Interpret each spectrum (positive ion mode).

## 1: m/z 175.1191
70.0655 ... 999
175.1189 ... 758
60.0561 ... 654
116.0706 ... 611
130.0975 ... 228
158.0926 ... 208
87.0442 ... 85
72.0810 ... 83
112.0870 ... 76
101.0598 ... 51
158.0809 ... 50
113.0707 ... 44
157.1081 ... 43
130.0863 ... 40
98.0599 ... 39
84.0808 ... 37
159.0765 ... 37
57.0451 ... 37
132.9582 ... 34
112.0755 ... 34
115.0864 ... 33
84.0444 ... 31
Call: Fragments: 116.0706 C5H10NO2+, 70.0655 C4H8N+. Arginine, C6H14N4O2, [M+H]+, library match (level 2). SMILES N=C(N)NCCCC(N)C(=O)O. Class: Organic acids and derivatives > Carboxylic acids and derivatives. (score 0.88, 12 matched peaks). tR 0.4 min.

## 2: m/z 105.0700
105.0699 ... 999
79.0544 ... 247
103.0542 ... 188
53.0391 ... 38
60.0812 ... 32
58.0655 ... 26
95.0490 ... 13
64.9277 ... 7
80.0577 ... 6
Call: Peaks explained: 79.0544 C6H7+, 53.0391 C4H5+. The ion is C8H9+. (p = 1.00). tR 0.8 min.

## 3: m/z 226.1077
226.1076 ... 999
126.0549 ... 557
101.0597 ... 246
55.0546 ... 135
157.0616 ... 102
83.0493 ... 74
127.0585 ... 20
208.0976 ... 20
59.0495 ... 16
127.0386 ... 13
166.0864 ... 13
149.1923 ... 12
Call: Fragment formulas: 126.0549 C6H8NO2+, 101.0597 C5H9O2+, 83.0493 C5H7O+, 55.0546 C4H7+. Ion formula probably C11H16NO4+. (p = 0.63). tR 0.9 min.
Ranked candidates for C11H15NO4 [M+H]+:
  5-(3-hydroxy-2-methyl-4-oxo-1-pyridinyl)pentanoic acid, Cc1c(O)c(=O)ccn1CCCCC(=O)O 0.35
  something else 0.65

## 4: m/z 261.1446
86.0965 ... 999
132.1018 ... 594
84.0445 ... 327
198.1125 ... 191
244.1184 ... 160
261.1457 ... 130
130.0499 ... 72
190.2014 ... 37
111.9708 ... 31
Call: Main product ions: 198.1125 C10H16NO3+, 132.1018 C6H14NO2+, 86.0965 C5H12N+, 84.0445 C4H6NO+. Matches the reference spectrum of gamma-Glutamylleucine. Formula C11H20N2O5, ion [M+H]+, structure NC(CCC(=O)NC(CC(C)C)C(=O)O)C(=O)O. Stereochemistry is not determined. (Organic acids and derivatives > Carboxylic acids and derivatives). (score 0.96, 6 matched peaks). tR 1.1 min.

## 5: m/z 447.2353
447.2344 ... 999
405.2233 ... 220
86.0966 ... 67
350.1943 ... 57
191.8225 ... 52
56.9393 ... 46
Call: Unknown. tR 3.1 min.

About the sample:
Source: Rattus norvegicus
MS platform: Q Exactive
Study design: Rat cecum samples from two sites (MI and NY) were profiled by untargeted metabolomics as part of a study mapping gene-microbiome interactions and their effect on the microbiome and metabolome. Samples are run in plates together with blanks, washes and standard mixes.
Sample: setting: site MI; method: C18 reverse phase, positive mode, Q Exactive; extract: 50% MeOH; material: cecum
Dataset: CMI - SEED - Cecum Metabolomics
